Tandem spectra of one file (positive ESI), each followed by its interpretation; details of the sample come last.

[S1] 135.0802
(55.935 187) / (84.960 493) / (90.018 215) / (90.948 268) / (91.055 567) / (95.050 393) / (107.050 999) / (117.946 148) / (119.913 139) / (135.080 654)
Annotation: Fragment formulas: 107.050 C7H7O+, 95.050 C6H7O+, 91.055 C7H7+. The ion is C9H11O+. Estimated probability 1.00. Elutes at 0.3 min. CE 30.

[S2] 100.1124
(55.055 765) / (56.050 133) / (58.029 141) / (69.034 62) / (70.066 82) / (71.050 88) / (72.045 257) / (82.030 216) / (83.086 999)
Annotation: Assigned ions: 83.086 C6H11+, 55.055 C4H7+. Likely formula C6H13N ([M+H]+, ion C6H14N+). Estimated probability 0.96. Elutes at 0.7 min. CE 30.
Ranked candidates for C6H13N [M+H]+: Cyclohexylamine, NC1CCCCC1, p=27%; none of these, p=73%

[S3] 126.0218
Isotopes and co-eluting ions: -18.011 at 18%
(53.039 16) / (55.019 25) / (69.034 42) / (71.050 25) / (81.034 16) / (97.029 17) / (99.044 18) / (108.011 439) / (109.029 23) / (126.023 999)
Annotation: C2H7NO3S, seen as [M+H]+; assigned to Taurine, NCCS(=O)(=O)O. Class: Organic sulfonic acids and derivatives. Estimated probability 0.96. Elutes at 1.2 min. CE 30.
Ranked candidates for C2H7NO3S [M+H]+: Taurine, NCCS(=O)(=O)O, p=96%; none of these, p=4%

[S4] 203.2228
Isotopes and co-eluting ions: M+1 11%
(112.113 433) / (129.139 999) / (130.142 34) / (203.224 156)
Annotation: C10H26N4, seen as [M+H]+; assigned to Spermine, NCCCNCCCCNCCCN. Class: Organonitrogen compounds. Estimated probability 0.91. Elutes at 1.1 min. CE 30.
Ranked candidates for C10H26N4 [M+H]+: Spermine, NCCCNCCCCNCCCN, p=91%; none of these, p=9%

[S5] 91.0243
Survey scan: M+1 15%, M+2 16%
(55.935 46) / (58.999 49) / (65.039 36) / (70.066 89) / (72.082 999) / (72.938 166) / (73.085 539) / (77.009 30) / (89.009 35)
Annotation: Unassigned. Elutes at 1.0 min. CE 30.

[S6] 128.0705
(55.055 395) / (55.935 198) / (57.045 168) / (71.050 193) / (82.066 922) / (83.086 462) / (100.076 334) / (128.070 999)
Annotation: Peaks explained: 100.076 C5H10NO+, 82.066 C5H8N+, 71.050 C4H7O+, 55.055 C4H7+. The ion is C6H10NO2+. Class: Carboxylic acids and derivatives. Estimated probability 1.00. Elutes at 0.7 min. CE 30.

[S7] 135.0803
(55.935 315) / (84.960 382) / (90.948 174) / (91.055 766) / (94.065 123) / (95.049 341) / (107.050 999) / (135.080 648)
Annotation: Fragment formulas: 107.050 C7H7O+, 95.049 C6H7O+, 91.055 C7H7+. The ion is C9H11O+. Estimated probability 1.00. Elutes at 0.7 min. CE 30.

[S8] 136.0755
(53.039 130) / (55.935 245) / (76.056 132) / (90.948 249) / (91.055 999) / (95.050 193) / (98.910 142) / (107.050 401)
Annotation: The ion is C8H10NO+. Estimated probability 1.00. Elutes at 0.4 min. CE 30.

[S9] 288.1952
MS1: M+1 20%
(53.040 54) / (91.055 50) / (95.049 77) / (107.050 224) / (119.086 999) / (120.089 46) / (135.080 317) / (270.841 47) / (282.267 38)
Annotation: Main product ions: 135.080 C9H11O+, 119.086 C9H11+, 107.050 C7H7O+. Likely formula C18H22O2 ([M+NH4]+, ion C18H26NO2+). Class: Benzene and substituted derivatives. Estimated probability 0.98. Elutes at 0.7 min. CE 30.
Ranked candidates for C18H22O2 [M+NH4]+: Dicumyl peroxide, CC(C)(OOC(C)(C)c1ccccc1)c1ccccc1, p=10%; none of these, p=90%

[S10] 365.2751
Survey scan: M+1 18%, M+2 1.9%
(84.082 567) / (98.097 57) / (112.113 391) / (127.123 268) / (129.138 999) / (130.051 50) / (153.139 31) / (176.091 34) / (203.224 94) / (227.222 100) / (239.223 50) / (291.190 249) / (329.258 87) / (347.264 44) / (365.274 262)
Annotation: Assigned ions: 129.138 C7H17N2+, 112.113 C7H14N+, 84.082 C5H10N+. Likely formula C16H36N4O5 ([M+H]+, ion C16H37N4O5+). Class: Organooxygen compounds. Estimated probability 0.99. Elutes at 0.9 min. CE 30.

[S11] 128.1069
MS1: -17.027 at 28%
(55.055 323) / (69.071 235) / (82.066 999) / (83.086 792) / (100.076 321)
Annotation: The ion is C7H14NO+. Estimated probability 1.00. Elutes at 0.7 min. CE 30.
Ranked candidates for C7H13NO [M+H]+: N-Cyclohexylformamide, O=CNC1CCCCC1, p=21%; none of these, p=79%

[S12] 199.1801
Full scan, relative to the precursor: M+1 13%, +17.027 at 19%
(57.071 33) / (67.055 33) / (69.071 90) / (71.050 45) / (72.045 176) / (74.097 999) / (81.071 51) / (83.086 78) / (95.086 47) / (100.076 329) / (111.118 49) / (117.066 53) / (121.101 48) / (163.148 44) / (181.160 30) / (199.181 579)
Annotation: Assigned ions: 100.076 C5H10NO+, 74.097 C4H12N+, 72.045 C3H6NO+. Likely formula C11H22N2O ([M+H]+, ion C11H23N2O+). Class: Organic carbonic acids and derivatives. Estimated probability 0.97. Elutes at 0.6 min. CE 30.
Ranked candidates for C11H22N2O [M+H]+: 3-cyclohexyl-1,1-diethylurea, CCN(CC)C(=O)NC1CCCCC1, p=17%; none of these, p=83%

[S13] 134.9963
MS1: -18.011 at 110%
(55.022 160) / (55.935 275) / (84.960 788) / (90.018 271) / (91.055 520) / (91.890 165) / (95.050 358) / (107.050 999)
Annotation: No annotation. Elutes at 0.6 min. CE 30.

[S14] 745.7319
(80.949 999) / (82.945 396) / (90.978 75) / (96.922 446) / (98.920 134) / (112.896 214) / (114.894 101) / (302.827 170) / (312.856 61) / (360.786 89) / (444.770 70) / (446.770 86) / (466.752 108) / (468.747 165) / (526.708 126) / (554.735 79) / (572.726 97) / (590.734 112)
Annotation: Unassigned. Elutes at 1.1 min. CE 30.

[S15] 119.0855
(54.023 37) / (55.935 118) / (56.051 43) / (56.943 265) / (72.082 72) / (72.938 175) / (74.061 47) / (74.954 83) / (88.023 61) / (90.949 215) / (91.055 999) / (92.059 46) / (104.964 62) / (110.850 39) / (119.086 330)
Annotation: The ion is C9H11+. Possibly formed in the source. Estimated probability 0.98. Elutes at 0.7 min. CE 30.

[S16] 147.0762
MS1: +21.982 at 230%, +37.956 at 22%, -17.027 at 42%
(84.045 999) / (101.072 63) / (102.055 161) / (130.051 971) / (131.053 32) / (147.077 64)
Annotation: Assigned ions: 130.051 C5H8NO3+, 102.055 C4H8NO2+, 84.045 C4H6NO+. C5H10N2O3, seen as [M+H]+; assigned to Glutamine, NC(=O)CCC(N)C(=O)O. Class: Carboxylic acids and derivatives. Estimated probability 0.91. Elutes at 1.2 min. CE 30.
Ranked candidates for C5H10N2O3 [M+H]+: Glutamine, NC(=O)CCC(N)C(=O)O, p=91%; none of these, p=9%

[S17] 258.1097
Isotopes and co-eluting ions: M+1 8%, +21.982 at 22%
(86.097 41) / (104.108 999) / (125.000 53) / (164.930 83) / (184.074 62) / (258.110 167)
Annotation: Losses: C3H6O2 (methyl acetate or propionic acid) to 184.074. Diagnostic: 184.074 phosphocholine head group, 104.108 choline. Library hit: Glycero-3-phosphocholine; C8H20NO6P; [M+H]+; C(O)C(O)COP(=O)([O-])OCC[N+](C)(C)C. Regioisomers cannot be ruled out by MS2. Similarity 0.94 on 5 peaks. Elutes at 1.2 min. CE 30.

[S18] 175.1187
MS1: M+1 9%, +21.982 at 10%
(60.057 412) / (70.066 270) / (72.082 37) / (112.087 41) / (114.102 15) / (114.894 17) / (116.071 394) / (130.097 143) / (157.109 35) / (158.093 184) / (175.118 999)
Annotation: Fragment formulas: 158.093 C6H12N3O2+, 130.097 C5H12N3O+, 116.071 C5H10NO2+, 70.066 C4H8N+. Neutral formula C6H14N4O2 ([M+H]+); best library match Arginine, SMILES N=C(N)NCCCC(N)C(=O)O. No standard was run, so an isomer is possible. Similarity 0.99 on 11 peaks. Elutes at 1.2 min. CE 30.

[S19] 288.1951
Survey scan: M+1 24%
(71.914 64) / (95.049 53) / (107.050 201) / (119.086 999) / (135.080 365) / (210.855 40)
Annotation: Peaks explained: 135.080 C9H11O+, 119.086 C9H11+. Likely formula C18H22O2 ([M+NH4]+, ion C18H26NO2+). Class: Benzene and substituted derivatives. Estimated probability 0.98. Elutes at 0.3 min. CE 30.
Ranked candidates for C18H22O2 [M+NH4]+: Dicumyl peroxide, CC(C)(OOC(C)(C)c1ccccc1)c1ccccc1, p=10%; none of these, p=90%

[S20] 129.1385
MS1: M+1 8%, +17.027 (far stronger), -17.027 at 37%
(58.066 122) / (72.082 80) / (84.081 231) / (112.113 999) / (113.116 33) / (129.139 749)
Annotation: Peaks explained: 112.113 C7H14N+, 84.081 C5H10N+, 72.082 C4H10N+, 58.066 C3H8N+. The ion is C7H17N2+. Class: Organonitrogen compounds. Possibly formed in the source. Estimated probability 1.00. Elutes at 1.1 min. CE 30.

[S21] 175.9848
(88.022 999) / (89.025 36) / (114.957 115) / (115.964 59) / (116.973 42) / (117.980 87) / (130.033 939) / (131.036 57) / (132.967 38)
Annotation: No confident match or formula. Elutes at 0.3 min. CE 30.

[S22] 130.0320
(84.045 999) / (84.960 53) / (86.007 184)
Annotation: Fragments: 86.007 C3H4NS+, 84.045 C4H6NO+. The ion is C5H8NOS+. Possibly formed in the source. Estimated probability 1.00. Elutes at 0.6 min. CE 30.

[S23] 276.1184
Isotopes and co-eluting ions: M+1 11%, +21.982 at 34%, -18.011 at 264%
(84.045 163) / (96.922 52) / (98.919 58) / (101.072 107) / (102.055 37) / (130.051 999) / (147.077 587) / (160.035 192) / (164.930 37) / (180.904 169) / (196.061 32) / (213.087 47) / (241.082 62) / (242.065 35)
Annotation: The ion is C10H18N3O6+. Class: Carboxylic acids and derivatives. Estimated probability 1.00. Elutes at 1.3 min. CE 30.

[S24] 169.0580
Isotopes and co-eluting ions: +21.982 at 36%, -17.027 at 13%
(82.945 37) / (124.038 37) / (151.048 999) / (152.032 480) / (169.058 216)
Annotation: Assigned ions: 152.032 C5H7NNaO3+, 151.048 C5H8N2NaO2+. C5H10N2O3, seen as [M+Na]+; assigned to Glutamine, NC(=O)CCC(N)C(=O)O. Estimated probability 0.94. Elutes at 1.2 min. CE 30.
Ranked candidates for C5H10N2O3 [M+Na]+: Glutamine, NC(=O)CCC(N)C(=O)O, p=94%; none of these, p=6%

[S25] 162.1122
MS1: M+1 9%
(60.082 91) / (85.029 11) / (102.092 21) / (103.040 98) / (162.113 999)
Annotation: Peaks explained: 103.040 C4H7O3+, 102.092 C5H12NO+, 60.082 C3H10N+. The ion is C7H16NO3+. Estimated probability 1.00. Elutes at 1.2 min. CE 30.

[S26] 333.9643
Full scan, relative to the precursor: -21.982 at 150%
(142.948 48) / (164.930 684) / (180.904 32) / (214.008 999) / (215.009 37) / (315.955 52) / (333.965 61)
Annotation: No annotation. Elutes at 1.2 min. CE 30.

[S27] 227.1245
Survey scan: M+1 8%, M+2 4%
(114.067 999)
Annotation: The ion is C8H15N6O2+. Estimated probability 0.97. Elutes at 1.3 min. CE 30.

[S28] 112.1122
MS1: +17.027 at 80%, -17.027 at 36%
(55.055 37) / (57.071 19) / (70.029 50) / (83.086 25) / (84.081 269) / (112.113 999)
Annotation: Fragments: 84.081 C5H10N+, 83.086 C6H11+, 57.071 C4H9+, 55.055 C4H7+. The ion is C7H14N+. Possibly formed in the source. Estimated probability 0.99. Elutes at 0.9 min. CE 30.

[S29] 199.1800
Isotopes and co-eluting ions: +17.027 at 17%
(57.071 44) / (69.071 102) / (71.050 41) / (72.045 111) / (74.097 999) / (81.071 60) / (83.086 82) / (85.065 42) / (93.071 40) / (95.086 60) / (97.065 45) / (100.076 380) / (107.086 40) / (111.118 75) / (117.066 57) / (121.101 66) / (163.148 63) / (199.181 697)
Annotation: Fragments: 100.076 C5H10NO+, 74.097 C4H12N+. Likely formula C11H22N2O ([M+H]+, ion C11H23N2O+). Class: Organic carbonic acids and derivatives. Estimated probability 0.96. Elutes at 0.2 min. CE 30.
Ranked candidates for C11H22N2O [M+H]+: 3-cyclohexyl-1,1-diethylurea, CCN(CC)C(=O)NC1CCCCC1, p=17%; none of these, p=83%

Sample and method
Sample origin: Homo sapiens
Acquired on: Agilent 6545 QTOF
Preparation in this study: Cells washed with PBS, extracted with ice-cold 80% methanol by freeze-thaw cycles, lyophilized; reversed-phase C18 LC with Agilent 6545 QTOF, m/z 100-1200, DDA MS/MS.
Strain: MDA-MB-231
Extract: 80% methanol
Material: breast cancer cells
Genotype: KDM2B knockdown (shKDM2B)
Sample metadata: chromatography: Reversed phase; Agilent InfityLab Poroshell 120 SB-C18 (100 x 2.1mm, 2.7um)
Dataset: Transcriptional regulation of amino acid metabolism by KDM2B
